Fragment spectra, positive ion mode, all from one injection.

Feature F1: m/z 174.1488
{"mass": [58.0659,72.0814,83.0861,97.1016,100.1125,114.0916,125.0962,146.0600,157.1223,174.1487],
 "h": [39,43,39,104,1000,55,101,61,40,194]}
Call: C9H20NO2+; most likely C9H19NO2 as [M+H]+. No structure assigned. Estimated probability 0.96. Elutes at 3.4 min.
Annotated peaks: m/z 72.0814 C4H10N+ loss of C5H10O2 | m/z 97.1016 C7H13+ loss of C2H7NO2 | m/z 100.1125 C6H14N+ loss of C3H6O2 | m/z 114.0916 C6H12NO+ loss of C3H8O | m/z 125.0962 C8H13O+ loss of CH7NO | m/z 157.1223 C9H17O2+ loss of NH3 | m/z 174.1487 C9H20NO2+ (precursor)

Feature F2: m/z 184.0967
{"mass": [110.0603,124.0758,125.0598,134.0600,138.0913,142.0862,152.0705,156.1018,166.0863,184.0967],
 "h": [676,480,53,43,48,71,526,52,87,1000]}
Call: C9H14NO3+; most likely C9H13NO3 as [M+H]+. No structure assigned. Estimated probability 0.81. Elutes at 3.0 min.
Annotated peaks: m/z 110.0603 C6H8NO+ loss of C3H6O2 | m/z 124.0758 C7H10NO+ loss of C2H4O2 | m/z 125.0598 C7H9O2+ loss of C2H5NO | m/z 134.0600 C8H8NO+ loss of CH6O2 | m/z 138.0913 C8H12NO+ loss of CH2O2 | m/z 142.0862 C7H12NO2+ loss of C2H2O | m/z 152.0705 C8H10NO2+ loss of CH4O | m/z 156.1018 C8H14NO2+ loss of CO | m/z 166.0863 C9H12NO2+ loss of H2O | m/z 184.0967 C9H14NO3+ (precursor)

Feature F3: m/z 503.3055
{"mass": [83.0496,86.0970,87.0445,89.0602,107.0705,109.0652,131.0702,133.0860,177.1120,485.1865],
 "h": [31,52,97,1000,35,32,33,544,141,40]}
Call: Formula C22H46O12, ion [M+H]+. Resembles undecaethylene glycol (OCCOCCOCCOCCOCCOCCOCCOCCOCCOCCOCCO) but not peak for peak; possibly an isomer. Class: Organooxygen compounds. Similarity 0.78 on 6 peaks. Elutes at 3.5 min.
Annotated peaks: m/z 87.0445 C4H7O2+ | m/z 89.0602 C4H9O2+ | m/z 107.0705 C4H11O3+ | m/z 131.0702 C6H11O3+ | m/z 133.0860 C6H13O3+ | m/z 177.1120 C8H17O4+

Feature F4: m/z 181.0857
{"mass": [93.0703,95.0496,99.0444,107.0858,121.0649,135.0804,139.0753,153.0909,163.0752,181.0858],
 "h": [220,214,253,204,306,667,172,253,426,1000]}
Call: The ion is C10H13O3+. Estimated probability 1.00. Elutes at 3.2 min.
Annotated peaks: m/z 93.0703 C7H9+ loss of C3H4O3 | m/z 95.0496 C6H7O+ loss of C4H6O2 | m/z 99.0444 C5H7O2+ loss of C5H6O | m/z 107.0858 C8H11+ loss of C2H2O3 | m/z 121.0649 C8H9O+ loss of C2H4O2 | m/z 135.0804 C9H11O+ loss of CH2O2 | m/z 139.0753 C8H11O2+ loss of C2H2O | m/z 153.0909 C9H13O2+ loss of CO | m/z 163.0752 C10H11O2+ loss of H2O | m/z 181.0858 C10H13O3+ (precursor)

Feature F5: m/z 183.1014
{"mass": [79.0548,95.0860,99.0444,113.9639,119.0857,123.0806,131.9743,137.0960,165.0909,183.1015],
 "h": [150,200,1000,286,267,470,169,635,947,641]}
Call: The ion is C10H15O3+. Estimated probability 1.00. Elutes at 3.3 min.
Annotated peaks: m/z 79.0548 C6H7+ loss of C4H8O3 | m/z 95.0860 C7H11+ loss of C3H4O3 | m/z 99.0444 C5H7O2+ loss of C5H8O | m/z 119.0857 C9H11+ loss of CH2O2 + H2O | m/z 123.0806 C8H11O+ loss of C2H4O2 | m/z 137.0960 C9H13O+ loss of CH2O2 | m/z 165.0909 C10H13O2+ loss of H2O | m/z 183.1015 C10H15O3+ (precursor)

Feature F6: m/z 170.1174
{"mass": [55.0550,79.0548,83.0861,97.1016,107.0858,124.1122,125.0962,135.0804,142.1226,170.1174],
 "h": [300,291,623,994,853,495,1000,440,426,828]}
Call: The ion is C9H16NO2+. Estimated probability 1.00. Elutes at 3.4 min.
Annotated peaks: m/z 55.0550 C4H7+ loss of C5H9NO2 | m/z 79.0548 C6H7+ loss of C3H9NO2 | m/z 83.0861 C6H11+ loss of C3H5NO2 | m/z 97.1016 C7H13+ loss of C2H3NO2 | m/z 107.0858 C8H11+ loss of CH5NO2 | m/z 124.1122 C8H14N+ loss of CH2O2 | m/z 125.0962 C8H13O+ loss of CH3NO | m/z 135.0804 C9H11O+ loss of H2O + NH3 | m/z 142.1226 C8H16NO+ loss of CO | m/z 170.1174 C9H16NO2+ (precursor)

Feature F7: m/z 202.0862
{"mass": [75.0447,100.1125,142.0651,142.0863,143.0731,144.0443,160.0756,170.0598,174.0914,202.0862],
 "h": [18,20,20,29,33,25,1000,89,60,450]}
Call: The ion is C12H12NO2+. Estimated probability 0.99. Elutes at 3.2 min.
Annotated peaks: m/z 160.0756 C10H10NO+ loss of C2H2O | m/z 170.0598 C11H8NO+ loss of CH4O | m/z 174.0914 C11H12NO+ loss of CO | m/z 202.0862 C12H12NO2+ (precursor)

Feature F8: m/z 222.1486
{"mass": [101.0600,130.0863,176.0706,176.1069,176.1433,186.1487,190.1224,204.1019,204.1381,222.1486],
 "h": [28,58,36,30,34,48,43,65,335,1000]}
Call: The ion is C13H20NO2+. Estimated probability 0.99. Elutes at 3.0 min.
Annotated peaks: m/z 101.0600 C5H9O2+ loss of C8H11N | m/z 130.0863 C6H12NO2+ loss of C7H8 | m/z 176.1069 C11H14NO+ loss of C2H6O | m/z 176.1433 C12H18N+ loss of CH2O2 | m/z 190.1224 C12H16NO+ loss of CH4O | m/z 204.1381 C13H18NO+ loss of H2O | m/z 222.1486 C13H20NO2+ (precursor)

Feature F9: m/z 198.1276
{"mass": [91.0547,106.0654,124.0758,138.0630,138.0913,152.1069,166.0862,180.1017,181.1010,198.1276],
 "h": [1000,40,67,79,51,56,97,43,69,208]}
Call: The ion is C14H16N+. Likely class: Benzene and substituted derivatives. Estimated probability 1.00. Elutes at 3.7 min.
Annotated peaks: m/z 91.0547 C7H7+ loss of C7H9N | m/z 181.1010 C14H13+ loss of NH3 | m/z 198.1276 C14H16N+ (precursor)

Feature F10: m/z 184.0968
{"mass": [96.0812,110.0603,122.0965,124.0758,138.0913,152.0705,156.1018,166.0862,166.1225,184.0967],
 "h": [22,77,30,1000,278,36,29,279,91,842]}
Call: The ion is C9H14NO3+. Estimated probability 1.00. Elutes at 3.4 min.
Annotated peaks: m/z 110.0603 C6H8NO+ loss of C3H6O2 | m/z 124.0758 C7H10NO+ loss of C2H4O2 | m/z 138.0913 C8H12NO+ loss of CH2O2 | m/z 166.0862 C9H12NO2+ loss of H2O | m/z 184.0967 C9H14NO3+ (precursor)

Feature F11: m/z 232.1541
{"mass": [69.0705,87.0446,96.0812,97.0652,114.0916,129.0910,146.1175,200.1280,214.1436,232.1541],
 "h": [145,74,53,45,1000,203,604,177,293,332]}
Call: The ion is C11H22NO4+. Likely class: Fatty Acyls. Estimated probability 1.00. Elutes at 3.3 min.
Annotated peaks: m/z 69.0705 C5H9+ loss of C6H13NO4 | m/z 87.0446 C4H7O2+ loss of C7H15NO2 | m/z 96.0812 C6H10N+ loss of C5H12O4 | m/z 97.0652 C6H9O+ loss of C5H13NO3 | m/z 114.0916 C6H12NO+ loss of C5H10O3 | m/z 129.0910 C7H13O2+ loss of C4H9NO2 | m/z 146.1175 C7H16NO2+ loss of C4H6O2 | m/z 200.1280 C10H18NO3+ loss of CH4O | m/z 214.1436 C11H20NO3+ loss of H2O | m/z 232.1541 C11H22NO4+ (precursor)

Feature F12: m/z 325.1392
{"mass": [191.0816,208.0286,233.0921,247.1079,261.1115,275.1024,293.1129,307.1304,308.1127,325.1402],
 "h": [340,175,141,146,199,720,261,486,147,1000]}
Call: The ion is C15H21N2O6+. Estimated probability 1.00. Elutes at 3.0 min.
Annotated peaks: m/z 191.0816 C10H11N2O2+ loss of C5H10O4 | m/z 233.0921 C12H13N2O3+ loss of C3H8O3 | m/z 247.1079 C13H15N2O3+ loss of C2H6O3 | m/z 275.1024 C14H15N2O4+ loss of CH6O2 | m/z 307.1304 C15H19N2O5+ loss of H2O | m/z 308.1127 C15H18NO6+ loss of NH3 | m/z 325.1402 C15H21N2O6+ (precursor)

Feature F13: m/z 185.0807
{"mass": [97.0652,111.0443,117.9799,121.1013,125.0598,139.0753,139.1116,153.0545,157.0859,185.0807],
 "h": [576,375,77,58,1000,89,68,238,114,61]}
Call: The ion is C9H13O4+. Estimated probability 1.00. Elutes at 3.3 min.
Annotated peaks: m/z 97.0652 C6H9O+ loss of C3H4O3 | m/z 111.0443 C6H7O2+ loss of C3H6O2 | m/z 125.0598 C7H9O2+ loss of C2H4O2 | m/z 139.0753 C8H11O2+ loss of CH2O2 | m/z 153.0545 C8H9O3+ loss of CH4O | m/z 157.0859 C8H13O3+ loss of CO | m/z 185.0807 C9H13O4+ (precursor)

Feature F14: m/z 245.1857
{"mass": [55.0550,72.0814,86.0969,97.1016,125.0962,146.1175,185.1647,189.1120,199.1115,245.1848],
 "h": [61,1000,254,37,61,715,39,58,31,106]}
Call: C12H25N2O3+; most likely C12H24N2O3 as [M+H]+. No structure assigned. Likely class: Carboxylic acids and derivatives. Estimated probability 0.96. Elutes at 3.4 min.
Annotated peaks: m/z 55.0550 C4H7+ loss of C8H18N2O3 | m/z 72.0814 C4H10N+ loss of C8H15NO3 | m/z 86.0969 C5H12N+ loss of C7H13NO3 | m/z 125.0962 C8H13O+ loss of C4H12N2O2 | m/z 146.1175 C7H16NO2+ loss of C5H9NO | m/z 245.1848 C12H25N2O3+ (precursor)

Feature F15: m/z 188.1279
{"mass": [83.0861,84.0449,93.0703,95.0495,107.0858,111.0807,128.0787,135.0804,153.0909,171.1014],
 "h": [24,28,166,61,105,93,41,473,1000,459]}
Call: C9H18NO3+; most likely C9H14O3 as [M+NH4]+. No structure assigned. Likely class: Lactones. Estimated probability 0.96. Elutes at 3.2 min.
Annotated peaks: m/z 93.0703 C7H9+ loss of C2H9NO3 | m/z 95.0495 C6H7O+ loss of C3H11NO2 | m/z 107.0858 C8H11+ loss of CH7NO3 | m/z 111.0807 C7H11O+ loss of C2H7NO2 | m/z 135.0804 C9H11O+ loss of 2 H2O + NH3 | m/z 153.0909 C9H13O2+ loss of H2O + NH3 | m/z 171.1014 C9H15O3+ loss of NH3
Chance of each structure for C9H14O3 [M+NH4]+: 5-(4-oxopentyl)oxolan-2-one, CC(=O)CCCC1CCC(=O)O1 22% | 6-(3-oxobutyl)oxan-2-one, CC(=O)CCC1CCCC(=O)O1 4% | something else 74%

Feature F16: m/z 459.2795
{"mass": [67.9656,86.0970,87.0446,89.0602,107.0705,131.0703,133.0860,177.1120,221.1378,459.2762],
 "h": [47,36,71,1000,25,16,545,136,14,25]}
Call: Best structure, with high confidence: decaethylene glycol, OCCOCCOCCOCCOCCOCCOCCOCCOCCOCCO (C20H42O11, [M+H]+). Likely class: Organooxygen compounds. Estimated probability 0.91. Elutes at 3.3 min.
Annotated peaks: m/z 87.0446 C4H7O2+ | m/z 89.0602 C4H9O2+ from *CCOCCO | m/z 133.0860 C6H13O3+ from *CCOCCOCCO | m/z 177.1120 C8H17O4+ from *CCOCCOCCOCCO | m/z 459.2762 C20H43O11+ (precursor)
Chance of each structure for C20H42O11 [M+H]+: decaethylene glycol, OCCOCCOCCOCCOCCOCCOCCOCCOCCOCCO 91% | something else 9%

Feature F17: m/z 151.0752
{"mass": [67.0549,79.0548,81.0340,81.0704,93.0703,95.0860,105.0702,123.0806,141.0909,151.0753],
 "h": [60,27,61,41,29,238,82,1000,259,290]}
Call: The ion is C9H11O2+. Estimated probability 1.00. Elutes at 3.4 min.
Annotated peaks: m/z 67.0549 C5H7+ loss of C4H4O2 | m/z 81.0340 C5H5O+ loss of C4H6O | m/z 81.0704 C6H9+ loss of C3H2O2 | m/z 95.0860 C7H11+ loss of C2O2 | m/z 105.0702 C8H9+ loss of CH2O2 | m/z 123.0806 C8H11O+ loss of CO | m/z 151.0753 C9H11O2+ (precursor)

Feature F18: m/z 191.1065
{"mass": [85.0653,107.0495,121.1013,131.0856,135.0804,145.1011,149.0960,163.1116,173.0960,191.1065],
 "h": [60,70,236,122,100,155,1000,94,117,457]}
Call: The ion is C12H15O2+. Estimated probability 1.00. Elutes at 3.5 min.
Annotated peaks: m/z 85.0653 C5H9O+ loss of C7H6O | m/z 107.0495 C7H7O+ loss of C5H8O | m/z 121.1013 C9H13+ loss of C3H2O2 | m/z 131.0856 C10H11+ loss of C2H4O2 | m/z 135.0804 C9H11O+ loss of C3H4O | m/z 145.1011 C11H13+ loss of CH2O2 | m/z 149.0960 C10H13O+ loss of C2H2O | m/z 163.1116 C11H15O+ loss of CO | m/z 173.0960 C12H13O+ loss of H2O | m/z 191.1065 C12H15O2+ (precursor)

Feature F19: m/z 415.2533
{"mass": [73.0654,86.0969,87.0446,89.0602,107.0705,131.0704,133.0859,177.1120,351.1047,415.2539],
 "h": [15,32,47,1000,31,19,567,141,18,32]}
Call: C18H38O10, [M+H]+: Nonaethylene glycol or an isomer (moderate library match). C(COCCOCCOCCOCCOCCOCCOCCO)OCCO. Class: Organic oxygen compounds / Organooxygen compounds. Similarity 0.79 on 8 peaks. Elutes at 3.1 min.
Annotated peaks: m/z 87.0446 C4H7O2+ | m/z 89.0602 C4H9O2+ | m/z 107.0705 C4H11O3+ | m/z 131.0704 C6H11O3+ | m/z 133.0859 C6H13O3+ | m/z 177.1120 C8H17O4+ | m/z 415.2539 C18H39O10+ (precursor)

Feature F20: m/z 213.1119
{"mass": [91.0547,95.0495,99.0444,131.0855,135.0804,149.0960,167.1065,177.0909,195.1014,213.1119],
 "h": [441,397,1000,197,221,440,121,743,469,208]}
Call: C11H17O4+; most likely C11H16O4 as [M+H]+. No structure assigned. Estimated probability 0.84. Elutes at 3.1 min.
Annotated peaks: m/z 91.0547 C7H7+ loss of C4H10O4 | m/z 95.0495 C6H7O+ loss of C5H10O3 | m/z 99.0444 C5H7O2+ loss of C6H10O2 | m/z 131.0855 C10H11+ loss of CH6O4 | m/z 135.0804 C9H11O+ loss of C2H6O3 | m/z 149.0960 C10H13O+ loss of CH2O2 + H2O | m/z 167.1065 C10H15O2+ loss of CH2O2 | m/z 177.0909 C11H13O2+ loss of 2 H2O | m/z 195.1014 C11H15O3+ loss of H2O | m/z 213.1119 C11H17O4+ (precursor)
Chance of each structure for C11H16O4 [M+H]+: 1-(2-methyl-5-oxooxolan-2-yl)hexane-2,5-dione, CC(=O)CCC(=O)CC1(C)CCC(=O)O1 28% | 4-[(2-methyl-5-oxooxolan-2-yl)methyl]pent-4-enoic acid, C=C(CCC(=O)O)CC1(C)CCC(=O)O1 4% | something else 68%

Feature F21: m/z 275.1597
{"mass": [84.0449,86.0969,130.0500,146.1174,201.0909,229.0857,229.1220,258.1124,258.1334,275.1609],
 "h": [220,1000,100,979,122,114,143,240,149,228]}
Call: C12H23N2O5+; most likely C12H22N2O5 as [M+H]+. No structure assigned. Likely class: Carboxylic acids and derivatives. Estimated probability 0.98. Elutes at 3.3 min.
Annotated peaks: m/z 84.0449 C4H6NO+ loss of C8H17NO4 | m/z 86.0969 C5H12N+ loss of C7H11NO5 | m/z 130.0500 C5H8NO3+ loss of C7H15NO2 | m/z 146.1174 C7H16NO2+ loss of C5H7NO3 | m/z 258.1334 C12H20NO5+ loss of NH3 | m/z 275.1609 C12H23N2O5+ (precursor)

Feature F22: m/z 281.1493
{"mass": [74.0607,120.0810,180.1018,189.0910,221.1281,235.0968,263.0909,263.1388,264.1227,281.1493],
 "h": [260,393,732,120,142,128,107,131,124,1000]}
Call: C14H21N2O4+; most likely C14H20N2O4 as [M+H]+. No structure assigned. Likely class: Carboxylic acids and derivatives. Estimated probability 0.92. Elutes at 3.2 min.
Annotated peaks: m/z 74.0607 C3H8NO+ | m/z 120.0810 C8H10N+ loss of C6H11NO4 | m/z 180.1018 C10H14NO2+ loss of C4H7NO2 | m/z 189.0910 C12H13O2+ loss of C2H8N2O2 | m/z 221.1281 C12H17N2O2+ loss of C2H4O2 | m/z 235.0968 C13H15O4+ loss of CH6N2 | m/z 263.1388 C14H19N2O3+ loss of H2O | m/z 264.1227 C14H18NO4+ loss of NH3 | m/z 281.1493 C14H21N2O4+ (precursor)
Chance of each structure for C14H20N2O4 [M+H]+: COC(=O)C(Cc1ccccc1)NC(=O)C(N)C(C)O (in silico) 17% | something else 83%

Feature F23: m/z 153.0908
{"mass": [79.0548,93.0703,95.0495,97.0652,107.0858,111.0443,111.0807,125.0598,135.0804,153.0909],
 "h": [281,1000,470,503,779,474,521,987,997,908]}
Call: The ion is C9H13O2+. Estimated probability 0.96. Elutes at 3.3 min.
Annotated peaks: m/z 79.0548 C6H7+ loss of C3H6O2 | m/z 93.0703 C7H9+ loss of C2H4O2 | m/z 95.0495 C6H7O+ loss of C3H6O | m/z 97.0652 C6H9O+ loss of C3H4O | m/z 107.0858 C8H11+ loss of CH2O2 | m/z 111.0443 C6H7O2+ loss of C3H6 | m/z 111.0807 C7H11O+ loss of C2H2O | m/z 125.0598 C7H9O2+ loss of C2H4 | m/z 135.0804 C9H11O+ loss of H2O | m/z 153.0909 C9H13O2+ (precursor)

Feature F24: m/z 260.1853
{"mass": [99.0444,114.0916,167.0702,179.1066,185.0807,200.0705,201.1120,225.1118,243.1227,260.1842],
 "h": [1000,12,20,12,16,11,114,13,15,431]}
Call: The ion is C13H26NO4+. Estimated probability 1.00. Elutes at 3.5 min.
Annotated peaks: m/z 99.0444 C5H7O2+ loss of C8H19NO2 | m/z 201.1120 C10H17O4+ loss of C3H9N | m/z 260.1842 C13H26NO4+ (precursor)
Chance of each structure for C13H26NO4 [M]+: [4-carboxy-3-(3-methylbutanoyloxy)butyl]-trimethylazanium, CC(C)CC(=O)OC(CC[N+](C)(C)C)CC(=O)O 9% | (4-carboxy-3-pentanoyloxybutyl)-trimethylazanium, CCCCC(=O)OC(CC[N+](C)(C)C)CC(=O)O 5% | something else 86%

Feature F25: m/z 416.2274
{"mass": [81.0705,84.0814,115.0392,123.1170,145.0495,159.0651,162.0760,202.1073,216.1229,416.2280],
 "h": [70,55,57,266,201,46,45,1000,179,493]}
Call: C20H34NO8+; most likely C20H33NO8 as [M+H]+. No structure assigned. Estimated probability 0.93. Elutes at 3.2 min.
Annotated peaks: m/z 81.0705 C6H9+ | m/z 84.0814 C5H10N+ | m/z 115.0392 C5H7O3+ | m/z 123.1170 C9H15+ | m/z 145.0495 C6H9O4+ | m/z 159.0651 C7H11O4+ | m/z 162.0760 C6H12NO4+ | m/z 202.1073 C9H16NO4+ | m/z 216.1229 C10H18NO4+ | m/z 416.2280 C20H34NO8+ (precursor)
Chance of each structure for C20H33NO8 [M+H]+: COC(=O)CCC(=O)OC1CC(C)(C)N(CCOC(=O)CCC(=O)O)C(C)(C)C1 (in silico) 21% | something else 79%

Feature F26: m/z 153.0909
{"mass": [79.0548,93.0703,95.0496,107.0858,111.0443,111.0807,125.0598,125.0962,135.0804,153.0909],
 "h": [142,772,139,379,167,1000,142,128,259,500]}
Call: The ion is C9H13O2+. Estimated probability 1.00. Elutes at 3.7 min.
Annotated peaks: m/z 79.0548 C6H7+ loss of C3H6O2 | m/z 93.0703 C7H9+ loss of C2H4O2 | m/z 95.0496 C6H7O+ loss of C3H6O | m/z 107.0858 C8H11+ loss of CH2O2 | m/z 111.0443 C6H7O2+ loss of C3H6 | m/z 111.0807 C7H11O+ loss of C2H2O | m/z 125.0598 C7H9O2+ loss of C2H4 | m/z 125.0962 C8H13O+ loss of CO | m/z 135.0804 C9H11O+ loss of H2O | m/z 153.0909 C9H13O2+ (precursor)

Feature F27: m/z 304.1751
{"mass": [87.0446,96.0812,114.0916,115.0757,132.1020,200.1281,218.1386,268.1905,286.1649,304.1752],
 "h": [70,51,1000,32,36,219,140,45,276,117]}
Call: C14H26NO6+; most likely C14H25NO6 as [M+H]+. No structure assigned. Likely class: Fatty Acyls. Estimated probability 0.99. Elutes at 3.6 min.
Annotated peaks: m/z 87.0446 C4H7O2+ | m/z 96.0812 C6H10N+ | m/z 114.0916 C6H12NO+ loss of C8H14O5 | m/z 200.1281 C10H18NO3+ loss of C4H8O3 | m/z 218.1386 C10H20NO4+ loss of C4H6O2 | m/z 286.1649 C14H24NO5+ loss of H2O | m/z 304.1752 C14H26NO6+ (precursor)

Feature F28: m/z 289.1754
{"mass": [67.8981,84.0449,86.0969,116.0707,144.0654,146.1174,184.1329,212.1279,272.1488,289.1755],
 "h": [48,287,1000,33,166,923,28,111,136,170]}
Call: C13H25N2O5+; most likely C13H24N2O5 as [M+H]+. No structure assigned. Likely class: Carboxylic acids and derivatives. Estimated probability 1.00. Elutes at 3.5 min.
Annotated peaks: m/z 84.0449 C4H6NO+ | m/z 86.0969 C5H12N+ | m/z 144.0654 C6H10NO3+ loss of C7H15NO2 | m/z 146.1174 C7H16NO2+ loss of C6H9NO3 | m/z 212.1279 C11H18NO3+ loss of C2H7NO2 | m/z 289.1755 C13H25N2O5+ (precursor)
Chance of each structure for C13H24N2O5 [M+H]+: COC(=O)C(N)CCC(=O)NC(CC(C)C)C(=O)OC (in silico) 13% | something else 87%

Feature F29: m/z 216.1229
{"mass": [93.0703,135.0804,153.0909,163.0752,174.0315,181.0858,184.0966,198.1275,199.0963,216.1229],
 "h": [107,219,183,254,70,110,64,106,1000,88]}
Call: The ion is C10H18NO4+. Estimated probability 1.00. Elutes at 3.0 min.
Annotated peaks: m/z 93.0703 C7H9+ loss of C3H9NO4 | m/z 135.0804 C9H11O+ loss of CH7NO3 | m/z 153.0909 C9H13O2+ loss of CH5NO2 | m/z 163.0752 C10H11O2+ loss of 2 H2O + NH3 | m/z 181.0858 C10H13O3+ loss of H2O + NH3 | m/z 184.0966 C9H14NO3+ loss of CH4O | m/z 199.0963 C10H15O4+ loss of NH3 | m/z 216.1229 C10H18NO4+ (precursor)

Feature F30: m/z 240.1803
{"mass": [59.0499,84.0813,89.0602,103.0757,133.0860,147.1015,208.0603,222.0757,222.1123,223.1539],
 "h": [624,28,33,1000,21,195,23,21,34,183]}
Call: Best structure, with high confidence: Tetraglyme, COCCOCCOCCOCCOC (C10H22O5, [M+NH4]+). Likely class: Organooxygen compounds. Estimated probability 0.91. Elutes at 3.1 min.
Annotated peaks: m/z 59.0499 C3H7O+ loss of C7H19NO4 | m/z 103.0757 C5H11O2+ from *CCOCCOC | m/z 147.1015 C7H15O3+ from *CCOCCOCCOC | m/z 223.1539 C10H23O5+ loss of NH3
Chance of each structure for C10H22O5 [M+NH4]+: Tetraglyme, COCCOCCOCCOCCOC 91% | something else 9%

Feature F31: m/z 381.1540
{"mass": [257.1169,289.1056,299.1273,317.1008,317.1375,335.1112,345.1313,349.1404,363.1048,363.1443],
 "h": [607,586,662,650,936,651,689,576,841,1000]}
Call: C19H25O8+; most likely C19H24O8 as [M+H]+. No structure assigned. Estimated probability 0.95. Elutes at 3.5 min.
Annotated peaks: m/z 257.1169 C16H17O3+ loss of C3H8O5 | m/z 363.1443 C19H23O7+ loss of H2O

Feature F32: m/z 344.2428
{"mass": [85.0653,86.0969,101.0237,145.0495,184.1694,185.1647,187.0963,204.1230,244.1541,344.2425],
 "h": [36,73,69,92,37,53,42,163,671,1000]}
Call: C18H34NO5+; most likely C18H33NO5 as [M+H]+. No structure assigned. Likely class: Fatty Acyls. Estimated probability 0.96. Elutes at 3.6 min.
Annotated peaks: m/z 85.0653 C5H9O+ | m/z 86.0969 C5H12N+ | m/z 101.0237 C4H5O3+ | m/z 145.0495 C6H9O4+ loss of C12H25NO | m/z 184.1694 C11H22NO+ loss of C7H12O4 | m/z 187.0963 C9H15O4+ loss of C9H19NO | m/z 204.1230 C9H18NO4+ loss of C9H16O | m/z 244.1541 C12H22NO4+ loss of C6H12O | m/z 344.2425 C18H34NO5+ (precursor)
Chance of each structure for C18H33NO5 [M+H]+: CC(C)OC(=O)CCC(=O)OCCN1C(C)(C)CC(O)CC1(C)C (in silico) 8% | COC(C)C(=O)CCC(=O)OCCN1C(C)(C)CC(O)CC1(C)C 6% | CCCOC(=O)CCC(=O)OCCN1C(C)(C)CC(O)CC1(C)C (in silico) 4% | something else 82%

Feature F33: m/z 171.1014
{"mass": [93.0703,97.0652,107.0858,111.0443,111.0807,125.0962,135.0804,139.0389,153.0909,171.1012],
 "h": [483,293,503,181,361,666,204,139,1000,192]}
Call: C9H15O3+; most likely C9H14O3 as [M+H]+. No structure assigned. Estimated probability 0.88. Elutes at 3.0 min.
Annotated peaks: m/z 93.0703 C7H9+ loss of C2H6O3 | m/z 97.0652 C6H9O+ loss of C3H6O2 | m/z 107.0858 C8H11+ loss of CH2O2 + H2O | m/z 111.0443 C6H7O2+ loss of C3H8O | m/z 111.0807 C7H11O+ loss of C2H4O2 | m/z 125.0962 C8H13O+ loss of CH2O2 | m/z 135.0804 C9H11O+ loss of 2 H2O | m/z 153.0909 C9H13O2+ loss of H2O | m/z 171.1012 C9H15O3+ (precursor)

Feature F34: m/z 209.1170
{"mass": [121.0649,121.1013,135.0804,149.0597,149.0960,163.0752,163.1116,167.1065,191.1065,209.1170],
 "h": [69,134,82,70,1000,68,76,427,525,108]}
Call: The ion is C12H17O3+. May be an in-source fragment. Estimated probability 1.00. Elutes at 3.5 min.
Annotated peaks: m/z 121.0649 C8H9O+ loss of C4H8O2 | m/z 121.1013 C9H13+ loss of C3H4O3 | m/z 135.0804 C9H11O+ loss of C3H6O2 | m/z 149.0597 C9H9O2+ loss of C3H8O | m/z 149.0960 C10H13O+ loss of C2H4O2 | m/z 163.0752 C10H11O2+ loss of C2H6O | m/z 163.1116 C11H15O+ loss of CH2O2 | m/z 167.1065 C10H15O2+ loss of C2H2O | m/z 191.1065 C12H15O2+ loss of H2O | m/z 209.1170 C12H17O3+ (precursor)

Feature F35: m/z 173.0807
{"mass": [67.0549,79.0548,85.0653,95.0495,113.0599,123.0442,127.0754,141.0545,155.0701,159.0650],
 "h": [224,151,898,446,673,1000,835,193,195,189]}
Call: The ion is C8H13O4+. Estimated probability 1.00. Elutes at 3.1 min.
Annotated peaks: m/z 67.0549 C5H7+ loss of C3H6O4 | m/z 79.0548 C6H7+ loss of C2H6O4 | m/z 85.0653 C5H9O+ loss of C3H4O3 | m/z 95.0495 C6H7O+ loss of C2H6O3 | m/z 113.0599 C6H9O2+ loss of C2H4O2 | m/z 123.0442 C7H7O2+ loss of CH6O2 | m/z 127.0754 C7H11O2+ loss of CH2O2 | m/z 141.0545 C7H9O3+ loss of CH4O | m/z 155.0701 C8H11O3+ loss of H2O | m/z 159.0650 C7H11O4+ loss of CH2

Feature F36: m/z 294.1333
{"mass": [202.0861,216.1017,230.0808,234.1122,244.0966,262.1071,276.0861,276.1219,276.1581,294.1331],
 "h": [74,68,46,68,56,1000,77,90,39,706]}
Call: C15H20NO5+; most likely C15H19NO5 as [M+H]+. No structure assigned. Estimated probability 0.90. Elutes at 3.0 min.
Annotated peaks: m/z 202.0861 C12H12NO2+ loss of C3H8O3 | m/z 216.1017 C13H14NO2+ loss of C2H6O3 | m/z 230.0808 C13H12NO3+ loss of C2H8O2 | m/z 234.1122 C13H16NO3+ loss of C2H4O2 | m/z 244.0966 C14H14NO3+ loss of CH6O2 | m/z 262.1071 C14H16NO4+ loss of CH4O | m/z 294.1331 C15H20NO5+ (precursor)

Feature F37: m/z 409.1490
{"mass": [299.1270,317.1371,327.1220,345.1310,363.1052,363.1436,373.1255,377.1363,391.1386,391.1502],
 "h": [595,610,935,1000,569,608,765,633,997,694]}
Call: Formula only (level 4): C22H21FN4OS, [M+H]+. Elutes at 3.4 min.
Annotated peaks: m/z 299.1270 C19H20FS+ loss of C3H2N4O | m/z 327.1220 C20H20FOS+ loss of C2H2N4 | m/z 373.1255 C22H19N3OS+• | m/z 391.1386 C22H20FN4S+ loss of H2O

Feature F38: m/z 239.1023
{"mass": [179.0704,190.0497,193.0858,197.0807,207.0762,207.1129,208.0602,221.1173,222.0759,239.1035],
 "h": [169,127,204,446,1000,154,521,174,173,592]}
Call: The ion is C11H15N2O4+. Estimated probability 1.00. Elutes at 3.6 min.
Annotated peaks: m/z 179.0704 C10H11O3+ loss of CH4N2O | m/z 190.0497 C10H8NO3+ loss of CH7NO | m/z 197.0807 C10H13O4+ loss of CH2N2 | m/z 207.0762 C10H11N2O3+ loss of CH4O | m/z 208.0602 C10H10NO4+ loss of CH5N | m/z 222.0759 C11H12NO4+ loss of NH3 | m/z 239.1035 C11H15N2O4+ (precursor)

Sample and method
Source given for the study: environmental samples
MS platform: QExactive+
Material: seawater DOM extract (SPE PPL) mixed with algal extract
Treatment: DOM plus high algal extract (45 ug)
Project: DOM LCMS Interlab Ring Trial - Lab 9
